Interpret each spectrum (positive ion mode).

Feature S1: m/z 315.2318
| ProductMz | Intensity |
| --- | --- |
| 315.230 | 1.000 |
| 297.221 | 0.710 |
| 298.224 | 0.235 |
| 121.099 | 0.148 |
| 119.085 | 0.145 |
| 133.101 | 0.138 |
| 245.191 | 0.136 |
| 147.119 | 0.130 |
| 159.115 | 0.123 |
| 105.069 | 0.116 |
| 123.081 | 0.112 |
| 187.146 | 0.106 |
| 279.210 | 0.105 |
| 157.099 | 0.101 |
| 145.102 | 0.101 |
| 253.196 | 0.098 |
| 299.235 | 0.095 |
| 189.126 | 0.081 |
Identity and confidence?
Ion formula C21H31O2+; adduct and structure open. It comes off at 200 s.
Chance of each structure: 17alpha-hydroxypregnenolone, CC(=O)C1(O)CCC2C3CC=C4CC(O)CCC4(C)C3CCC21C as [M+H-H2O]+ (0.25); 16-Dehydropregnenolone, CC(=O)C1=CCC2C3CC=C4CC(O)CCC4(C)C3CCC12C as [M+H]+ (0.19); 21-Hydroxypregnenolone, CC12CCC(O)CC1=CCC1C2CCC2(C)C(C(=O)CO)CCC12 as [M+H-H2O]+ (0.14); none of these (0.42)
Peaks: 315.230 = C21H31O2+ precursor; 297.221 = C21H29O+ (loss of H2O); 279.210 = C21H27+ (loss of 2 H2O); 253.196 = C19H25+ (loss of C2H6O2); 189.126 = C13H17O+; 133.101 = C10H13+; 123.081 = C8H11O+; 119.085 = C9H11+; 105.069 = C8H9+

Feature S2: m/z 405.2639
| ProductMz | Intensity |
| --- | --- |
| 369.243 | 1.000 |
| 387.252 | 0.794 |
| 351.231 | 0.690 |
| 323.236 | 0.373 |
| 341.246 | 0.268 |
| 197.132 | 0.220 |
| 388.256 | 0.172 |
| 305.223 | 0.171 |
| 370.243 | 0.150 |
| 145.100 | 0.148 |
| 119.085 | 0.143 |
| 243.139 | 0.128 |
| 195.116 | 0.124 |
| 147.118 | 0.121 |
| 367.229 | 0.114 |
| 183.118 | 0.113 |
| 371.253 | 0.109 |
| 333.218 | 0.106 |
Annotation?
C24H36O5, [M+H]+: 3a-7,12-diketo-cholanic-acid or an isomer (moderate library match). CC(CCC(=O)O)C1CCC2C3C(=O)CC4CC(O)CCC4(C)C3CC(=O)C12C. Class: Lipids and lipid-like molecules / Steroids and steroid derivatives. It comes off at 174 s.
Peaks: 387.252 = C24H35O4+ (loss of H2O); 369.243 = C24H33O3+ (loss of 2 H2O); 351.231 = C24H31O2+ (loss of 3 H2O); 341.246 = C23H33O2+ (loss of CH2O2 + H2O); 323.236 = C23H31O+ (loss of CH6O4); 197.132 = C15H17+; 195.116 = C15H15+

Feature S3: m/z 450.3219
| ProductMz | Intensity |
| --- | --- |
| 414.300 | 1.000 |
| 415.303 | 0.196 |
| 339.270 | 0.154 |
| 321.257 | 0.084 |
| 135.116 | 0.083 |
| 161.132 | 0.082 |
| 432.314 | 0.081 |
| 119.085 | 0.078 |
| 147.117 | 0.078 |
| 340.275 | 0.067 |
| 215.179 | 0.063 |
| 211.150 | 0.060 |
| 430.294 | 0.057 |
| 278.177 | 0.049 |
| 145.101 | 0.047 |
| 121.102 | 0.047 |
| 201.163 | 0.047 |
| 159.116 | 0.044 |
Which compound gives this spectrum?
Glycoursodeoxycholic acid, CC(CCC(=O)NCC(=O)O)C1CCC2C3C(O)CC4CC(O)CCC4(C)C3CCC12C or a close isomer (C26H43NO5, [M+H]+). Likely class: Steroids and steroid derivatives. It comes off at 189 s.
Peaks: 414.300 = C26H40NO3+ (loss of 2 H2O); 321.257 = C24H33+; 215.179 = C16H23+; 201.163 = C15H21+; 161.132 = C12H17+; 159.116 = C12H15+; 147.117 = C11H15+; 145.101 = C11H13+; 135.116 = C10H15+; 121.102 = C9H13+; 119.085 = C9H11+

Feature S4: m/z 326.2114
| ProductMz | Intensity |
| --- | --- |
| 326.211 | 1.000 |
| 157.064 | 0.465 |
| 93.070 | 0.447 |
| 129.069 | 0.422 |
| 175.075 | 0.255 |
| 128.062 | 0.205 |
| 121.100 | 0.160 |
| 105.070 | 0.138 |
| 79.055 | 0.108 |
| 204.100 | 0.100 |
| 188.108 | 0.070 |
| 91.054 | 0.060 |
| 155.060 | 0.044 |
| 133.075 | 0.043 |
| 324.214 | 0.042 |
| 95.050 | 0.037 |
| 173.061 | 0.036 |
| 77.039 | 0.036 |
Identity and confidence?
Ion formula C21H28NO2+; adduct and structure open. It comes off at 156 s.
Peaks: 326.211 = C21H28NO2+ precursor; 175.075 = C11H11O2+; 157.064 = C11H9O+; 129.069 = C10H9+; 128.062 = C10H8+•; 121.100 = C9H13+; 105.070 = C8H9+; 93.070 = C7H9+; 91.054 = C7H7+; 79.055 = C6H7+; 77.039 = C6H5+

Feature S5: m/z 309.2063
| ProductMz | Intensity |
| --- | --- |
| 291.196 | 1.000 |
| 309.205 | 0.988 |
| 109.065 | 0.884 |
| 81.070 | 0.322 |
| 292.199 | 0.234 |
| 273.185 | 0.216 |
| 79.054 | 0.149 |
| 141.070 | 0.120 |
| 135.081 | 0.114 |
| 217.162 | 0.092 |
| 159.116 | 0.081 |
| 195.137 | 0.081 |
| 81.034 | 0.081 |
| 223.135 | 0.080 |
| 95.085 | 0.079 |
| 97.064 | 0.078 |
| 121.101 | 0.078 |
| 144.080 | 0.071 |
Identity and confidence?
Ion formula C18H29O4+; adduct and structure open. It comes off at 180 s.
Peaks: 309.205 = C18H29O4+ precursor; 291.196 = C18H27O3+ (loss of H2O); 273.185 = C18H25O2+ (loss of 2 H2O); 195.137 = C12H19O2+; 159.116 = C12H15+; 141.070 = C11H9+; 135.081 = C9H11O+; 121.101 = C9H13+; 109.065 = C7H9O+; 95.085 = C7H11+; 81.070 = C6H9+; 81.034 = C5H5O+; 79.054 = C6H7+

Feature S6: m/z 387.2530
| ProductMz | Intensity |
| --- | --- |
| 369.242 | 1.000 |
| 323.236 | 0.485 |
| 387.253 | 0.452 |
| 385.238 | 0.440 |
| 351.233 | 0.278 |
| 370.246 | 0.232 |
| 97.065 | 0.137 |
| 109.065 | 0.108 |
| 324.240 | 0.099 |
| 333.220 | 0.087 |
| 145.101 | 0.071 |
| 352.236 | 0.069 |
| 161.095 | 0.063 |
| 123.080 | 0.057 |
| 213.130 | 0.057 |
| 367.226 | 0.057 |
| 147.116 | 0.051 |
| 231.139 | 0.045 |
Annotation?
Ion formula C24H35O4+; adduct and structure open. Likely class: Steroids and steroid derivatives. It comes off at 198 s.
Peaks: 387.253 = C24H35O4+ precursor; 369.242 = C24H33O3+ (loss of H2O); 333.220 = C24H29O+ (loss of 3 H2O); 323.236 = C23H31O+ (loss of CH2O2 + H2O); 231.139 = C15H19O2+; 161.095 = C11H13O+; 147.116 = C11H15+; 145.101 = C11H13+; 123.080 = C8H11O+; 109.065 = C7H9O+; 97.065 = C6H9O+

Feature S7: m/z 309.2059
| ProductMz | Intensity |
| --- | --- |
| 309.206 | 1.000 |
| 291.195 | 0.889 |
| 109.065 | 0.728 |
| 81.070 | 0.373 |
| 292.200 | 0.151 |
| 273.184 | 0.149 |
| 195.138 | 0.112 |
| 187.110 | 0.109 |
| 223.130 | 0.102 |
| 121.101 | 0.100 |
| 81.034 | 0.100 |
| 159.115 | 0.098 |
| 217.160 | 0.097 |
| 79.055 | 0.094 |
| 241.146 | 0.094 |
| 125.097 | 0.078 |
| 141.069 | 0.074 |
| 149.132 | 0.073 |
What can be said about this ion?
Ion formula C18H29O4+; adduct and structure open. It comes off at 181 s.
Peaks: 309.206 = C18H29O4+ precursor; 291.195 = C18H27O3+ (loss of H2O); 273.184 = C18H25O2+ (loss of 2 H2O); 195.138 = C12H19O2+; 149.132 = C11H17+; 141.069 = C11H9+; 125.097 = C8H13O+; 121.101 = C9H13+; 109.065 = C7H9O+; 81.070 = C6H9+; 81.034 = C5H5O+; 79.055 = C6H7+

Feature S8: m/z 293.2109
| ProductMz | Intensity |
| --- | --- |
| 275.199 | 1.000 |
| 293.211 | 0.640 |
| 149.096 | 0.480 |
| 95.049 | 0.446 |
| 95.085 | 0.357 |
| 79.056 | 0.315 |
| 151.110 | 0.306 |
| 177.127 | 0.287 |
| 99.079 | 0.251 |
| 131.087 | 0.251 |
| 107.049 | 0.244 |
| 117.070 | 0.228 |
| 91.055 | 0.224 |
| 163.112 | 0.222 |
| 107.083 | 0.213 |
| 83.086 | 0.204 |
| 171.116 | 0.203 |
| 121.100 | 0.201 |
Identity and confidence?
Ion formula C18H29O3+; adduct and structure open. It comes off at 202 s.
Peaks: 293.211 = C18H29O3+ precursor; 275.199 = C18H27O2+ (loss of H2O); 177.127 = C12H17O+; 163.112 = C11H15O+; 149.096 = C10H13O+; 121.100 = C9H13+; 117.070 = C9H9+; 107.049 = C7H7O+; 99.079 = C6H11O+; 95.085 = C7H11+; 95.049 = C6H7O+; 83.086 = C6H11+

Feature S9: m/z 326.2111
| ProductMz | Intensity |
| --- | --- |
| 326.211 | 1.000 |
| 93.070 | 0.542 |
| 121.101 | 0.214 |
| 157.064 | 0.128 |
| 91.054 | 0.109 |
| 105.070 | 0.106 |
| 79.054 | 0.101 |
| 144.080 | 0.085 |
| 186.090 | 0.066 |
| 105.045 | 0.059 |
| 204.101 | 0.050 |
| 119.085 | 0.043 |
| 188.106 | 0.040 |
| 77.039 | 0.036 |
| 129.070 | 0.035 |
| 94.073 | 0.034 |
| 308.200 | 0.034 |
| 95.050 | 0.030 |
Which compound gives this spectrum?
C21H28NO2+; most likely C21H27NO2 as [M+H]+. No structure assigned. It comes off at 165 s.
Chance of each structure for C21H27NO2 [M+H]+: CN(CC=CC#CC(C)(C)C)Cc1cccc2c1C(O)C(O)C=C2 (in silico) (0.13); none of these (0.87)
Peaks: 326.211 = C21H28NO2+ precursor; 308.200 = C21H26NO+ (loss of H2O); 204.101 = C12H14NO2+; 188.106 = C12H14NO+; 186.090 = C12H12NO+; 157.064 = C11H9O+; 144.080 = C10H10N+; 129.070 = C10H9+; 121.101 = C9H13+; 119.085 = C9H11+; 105.070 = C8H9+; 93.070 = C7H9+; 91.054 = C7H7+; 79.054 = C6H7+; 77.039 = C6H5+

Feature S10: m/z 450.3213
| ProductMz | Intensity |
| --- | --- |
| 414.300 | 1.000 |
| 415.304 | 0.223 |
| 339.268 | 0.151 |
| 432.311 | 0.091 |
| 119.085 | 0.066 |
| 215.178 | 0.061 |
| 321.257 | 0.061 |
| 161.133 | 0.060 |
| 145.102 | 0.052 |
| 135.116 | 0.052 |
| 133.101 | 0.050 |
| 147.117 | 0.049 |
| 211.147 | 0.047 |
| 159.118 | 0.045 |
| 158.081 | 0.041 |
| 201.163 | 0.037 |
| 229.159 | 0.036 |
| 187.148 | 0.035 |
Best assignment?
Glycoursodeoxycholic acid, CC(CCC(=O)NCC(=O)O)C1CCC2C3C(O)CC4CC(O)CCC4(C)C3CCC12C or a close isomer (C26H43NO5, [M+H]+). Likely class: Steroids and steroid derivatives. It comes off at 188 s.
Peaks: 432.311 = C26H42NO4+ (loss of H2O); 414.300 = C26H40NO3+ (loss of 2 H2O); 339.268 = C24H35O+; 321.257 = C24H33+; 211.147 = C16H19+; 161.133 = C12H17+; 158.081 = C7H12NO3+; 147.117 = C11H15+; 145.102 = C11H13+; 135.116 = C10H15+; 133.101 = C10H13+; 119.085 = C9H11+

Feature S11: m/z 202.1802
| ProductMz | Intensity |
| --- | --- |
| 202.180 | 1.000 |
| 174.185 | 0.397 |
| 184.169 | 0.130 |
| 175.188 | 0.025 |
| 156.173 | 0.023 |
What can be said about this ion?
C11H24NO2+; most likely C11H23NO2 as [M+H]+. No structure assigned. It comes off at 183 s.
Chance of each structure for C11H23NO2 [M+H]+: CCCCCCCCN(C=O)CCO (in silico) (0.18); none of these (0.82)
Peaks: 202.180 = C11H24NO2+ precursor; 184.169 = C11H22NO+ (loss of H2O); 174.185 = C10H24NO+ (loss of CO)

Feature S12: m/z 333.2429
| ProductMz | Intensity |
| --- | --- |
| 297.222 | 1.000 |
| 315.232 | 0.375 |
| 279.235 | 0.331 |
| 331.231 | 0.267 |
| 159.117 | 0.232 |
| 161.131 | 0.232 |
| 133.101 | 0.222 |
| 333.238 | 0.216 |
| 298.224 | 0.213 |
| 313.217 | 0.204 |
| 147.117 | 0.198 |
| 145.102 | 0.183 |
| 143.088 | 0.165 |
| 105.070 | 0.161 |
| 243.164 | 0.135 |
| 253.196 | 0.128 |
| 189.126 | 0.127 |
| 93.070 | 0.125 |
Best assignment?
Ion formula C21H33O3+; adduct and structure open. Likely class: Steroids and steroid derivatives. It comes off at 181 s.
Chance of each structure for C21H32O3 [M+H]+: Alfaxalone, CC(=O)C1CCC2C3CCC4CC(O)CCC4(C)C3C(=O)CC12C (0.10); 5beta-dihydrodeoxycorticosterone, CC12CCC(=O)CC1CCC1C2CCC2(C)C(C(=O)CO)CCC12 (0.09); 17alpha-hydroxypregnenolone, CC(=O)C1(O)CCC2C3CC=C4CC(O)CCC4(C)C3CCC21C (0.09); none of these (0.72)
Peaks: 333.238 = C21H33O3+ precursor; 315.232 = C21H31O2+ (loss of H2O); 297.222 = C21H29O+ (loss of 2 H2O); 189.126 = C13H17O+; 159.117 = C12H15+; 147.117 = C11H15+; 145.102 = C11H13+; 133.101 = C10H13+; 105.070 = C8H9+; 93.070 = C7H9+

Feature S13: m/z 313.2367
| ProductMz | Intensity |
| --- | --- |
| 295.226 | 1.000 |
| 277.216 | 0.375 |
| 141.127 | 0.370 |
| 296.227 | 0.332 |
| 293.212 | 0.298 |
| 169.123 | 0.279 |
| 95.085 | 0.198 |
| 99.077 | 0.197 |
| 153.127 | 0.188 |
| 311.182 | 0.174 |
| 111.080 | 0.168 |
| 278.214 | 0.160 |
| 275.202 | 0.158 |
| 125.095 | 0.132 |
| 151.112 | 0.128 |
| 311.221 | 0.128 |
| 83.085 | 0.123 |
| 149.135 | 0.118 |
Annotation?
Ion formula C18H33O4+; adduct and structure open. It comes off at 189 s.
Peaks: 295.226 = C18H31O3+ (loss of H2O); 277.216 = C18H29O2+ (loss of 2 H2O); 169.123 = C10H17O2+; 153.127 = C10H17O+; 151.112 = C10H15O+; 141.127 = C9H17O+; 125.095 = C8H13O+; 111.080 = C7H11O+; 95.085 = C7H11+; 83.085 = C6H11+

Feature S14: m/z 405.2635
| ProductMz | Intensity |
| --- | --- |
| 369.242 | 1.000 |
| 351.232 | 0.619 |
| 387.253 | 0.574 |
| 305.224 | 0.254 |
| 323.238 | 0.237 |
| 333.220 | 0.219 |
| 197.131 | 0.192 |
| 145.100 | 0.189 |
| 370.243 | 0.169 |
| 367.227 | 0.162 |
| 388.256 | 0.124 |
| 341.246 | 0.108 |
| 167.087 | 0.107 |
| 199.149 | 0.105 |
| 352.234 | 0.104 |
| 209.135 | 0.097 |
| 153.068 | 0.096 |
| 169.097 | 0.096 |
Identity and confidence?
Ion formula C24H37O5+; adduct and structure open. Likely class: Steroids and steroid derivatives. It comes off at 176 s.
Chance of each structure for C24H36O5 [M+H]+: 2beta,3beta-Dihydroxy-6-oxo-5alpha-chol-7-en-24-oic acid, CC(CCC(=O)O)C1CCC2C3=CC(=O)C4CC(O)C(O)CC4(C)C3CCC21C (0.05); 7beta-hydroxy-3,12-dioxo-5beta-cholan-24-oate, CC(CCC(=O)O)C1CCC2C3C(O)CC4CC(=O)CCC4(C)C3CC(=O)C12C (0.04); 3alpha-Hydroxy-11,12-dioxo-5beta-cholan-24-oic Acid, CC(CCC(=O)O)C1CCC2C3CCC4CC(O)CCC4(C)C3C(=O)C(=O)C12C (0.04); 3alpha-Hydroxy-1,7-dioxo-5beta-cholan-24-oic Acid, CC(CCC(=O)O)C1CCC2C3C(=O)CC4CC(O)CC(=O)C4(C)C3CCC12C (0.03); none of these (0.84)
Peaks: 387.253 = C24H35O4+ (loss of H2O); 369.242 = C24H33O3+ (loss of 2 H2O); 351.232 = C24H31O2+ (loss of 3 H2O); 341.246 = C23H33O2+ (loss of CH2O2 + H2O); 333.220 = C24H29O+ (loss of H8O4); 197.131 = C15H17+

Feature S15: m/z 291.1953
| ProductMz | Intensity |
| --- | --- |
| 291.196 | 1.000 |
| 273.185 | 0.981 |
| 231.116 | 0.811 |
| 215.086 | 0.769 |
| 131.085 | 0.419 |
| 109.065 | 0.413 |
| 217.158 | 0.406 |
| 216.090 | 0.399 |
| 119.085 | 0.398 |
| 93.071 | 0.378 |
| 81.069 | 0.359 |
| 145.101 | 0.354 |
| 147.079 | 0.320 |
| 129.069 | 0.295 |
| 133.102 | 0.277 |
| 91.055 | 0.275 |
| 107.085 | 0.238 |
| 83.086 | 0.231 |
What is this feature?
Ion formula C18H27O3+; adduct and structure open. It comes off at 192 s.
Peaks: 291.196 = C18H27O3+ precursor; 273.185 = C18H25O2+ (loss of H2O); 217.158 = C15H21O+ (loss of C3H6O2); 147.079 = C10H11O+; 145.101 = C11H13+; 133.102 = C10H13+; 131.085 = C10H11+; 129.069 = C10H9+; 119.085 = C9H11+; 109.065 = C7H9O+; 107.085 = C8H11+; 91.055 = C7H7+; 81.069 = C6H9+

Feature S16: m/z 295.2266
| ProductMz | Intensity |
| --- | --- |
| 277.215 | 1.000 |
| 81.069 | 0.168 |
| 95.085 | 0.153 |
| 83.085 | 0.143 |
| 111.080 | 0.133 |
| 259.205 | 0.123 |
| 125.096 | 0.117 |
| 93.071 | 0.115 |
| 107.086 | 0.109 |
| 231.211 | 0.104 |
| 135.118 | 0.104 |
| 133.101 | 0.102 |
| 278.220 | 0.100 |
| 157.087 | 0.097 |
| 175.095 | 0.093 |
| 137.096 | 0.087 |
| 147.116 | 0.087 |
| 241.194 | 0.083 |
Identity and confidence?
Ion formula C18H31O3+; adduct and structure open. It comes off at 191 s.
Peaks: 277.215 = C18H29O2+ (loss of H2O); 259.205 = C18H27O+ (loss of 2 H2O); 241.194 = C18H25+ (loss of 3 H2O); 231.211 = C17H27+ (loss of CH2O2 + H2O); 147.116 = C11H15+; 137.096 = C9H13O+; 133.101 = C10H13+; 125.096 = C8H13O+; 111.080 = C7H11O+; 107.086 = C8H11+; 95.085 = C7H11+; 83.085 = C6H11+; 81.069 = C6H9+

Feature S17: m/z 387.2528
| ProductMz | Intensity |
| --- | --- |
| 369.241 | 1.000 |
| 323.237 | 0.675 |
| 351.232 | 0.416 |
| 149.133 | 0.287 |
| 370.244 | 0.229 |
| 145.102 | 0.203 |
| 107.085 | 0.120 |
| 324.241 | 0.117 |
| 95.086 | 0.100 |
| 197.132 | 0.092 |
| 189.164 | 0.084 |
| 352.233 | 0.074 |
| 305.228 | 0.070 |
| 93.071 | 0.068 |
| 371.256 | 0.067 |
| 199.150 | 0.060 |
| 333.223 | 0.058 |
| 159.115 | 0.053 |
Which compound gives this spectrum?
Ion formula C24H35O4+; adduct and structure open. Likely class: Steroids and steroid derivatives. It comes off at 205 s.
Peaks: 369.241 = C24H33O3+ (loss of H2O); 351.232 = C24H31O2+ (loss of 2 H2O); 323.237 = C23H31O+ (loss of CH2O2 + H2O); 197.132 = C15H17+; 189.164 = C14H21+; 149.133 = C11H17+; 145.102 = C11H13+; 107.085 = C8H11+; 95.086 = C7H11+

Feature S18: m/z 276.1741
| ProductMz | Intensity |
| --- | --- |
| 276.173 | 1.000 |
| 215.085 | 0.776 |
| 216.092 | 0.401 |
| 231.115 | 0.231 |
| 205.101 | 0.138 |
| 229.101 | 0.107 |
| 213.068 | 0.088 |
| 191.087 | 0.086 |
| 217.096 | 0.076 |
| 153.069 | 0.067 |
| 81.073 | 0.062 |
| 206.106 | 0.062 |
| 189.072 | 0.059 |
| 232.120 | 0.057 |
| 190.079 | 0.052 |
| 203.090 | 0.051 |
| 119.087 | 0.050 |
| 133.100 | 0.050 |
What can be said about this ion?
Not annotated. It comes off at 185 s.

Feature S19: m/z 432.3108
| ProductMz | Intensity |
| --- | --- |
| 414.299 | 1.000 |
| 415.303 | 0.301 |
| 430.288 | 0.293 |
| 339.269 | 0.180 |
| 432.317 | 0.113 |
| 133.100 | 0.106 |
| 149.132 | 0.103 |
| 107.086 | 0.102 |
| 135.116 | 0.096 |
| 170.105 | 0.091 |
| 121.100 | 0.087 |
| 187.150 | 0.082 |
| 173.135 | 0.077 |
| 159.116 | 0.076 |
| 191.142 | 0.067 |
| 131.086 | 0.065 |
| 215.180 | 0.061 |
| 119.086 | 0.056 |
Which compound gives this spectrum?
Ion formula C26H42NO4+; adduct and structure open. It comes off at 188 s.
Peaks: 414.299 = C26H40NO3+ (loss of H2O); 339.269 = C24H35O+ (loss of C2H7NO3); 215.180 = C16H23+; 191.142 = C13H19O+; 159.116 = C12H15+; 149.132 = C11H17+; 131.086 = C10H11+; 121.100 = C9H13+; 119.086 = C9H11+; 107.086 = C8H11+

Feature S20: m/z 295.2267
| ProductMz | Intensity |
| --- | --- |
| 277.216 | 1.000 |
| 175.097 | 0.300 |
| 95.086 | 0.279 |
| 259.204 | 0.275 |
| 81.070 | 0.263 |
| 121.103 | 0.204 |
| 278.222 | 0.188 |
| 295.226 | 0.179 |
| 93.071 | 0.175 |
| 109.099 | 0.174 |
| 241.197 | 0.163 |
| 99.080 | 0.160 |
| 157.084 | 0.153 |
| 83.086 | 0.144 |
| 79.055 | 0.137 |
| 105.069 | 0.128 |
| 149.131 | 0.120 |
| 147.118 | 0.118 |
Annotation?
Ion formula C18H31O3+; adduct and structure open. It comes off at 190 s.
Peaks: 295.226 = C18H31O3+ precursor; 277.216 = C18H29O2+ (loss of H2O); 259.204 = C18H27O+ (loss of 2 H2O); 105.069 = C8H9+; 99.080 = C6H11O+; 95.086 = C7H11+; 83.086 = C6H11+; 81.070 = C6H9+; 79.055 = C6H7+

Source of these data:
Organism: Homo sapiens
MS platform: maXis
Preparation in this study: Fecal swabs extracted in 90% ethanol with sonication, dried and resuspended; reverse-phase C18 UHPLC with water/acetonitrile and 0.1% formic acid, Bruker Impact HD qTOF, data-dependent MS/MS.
Material: feces (swab extract)
Extract: 90% ethanol
Project: AMG 500 09202016
Tags: Fecal, American Gut, Vegetarian, Carnivore
Repository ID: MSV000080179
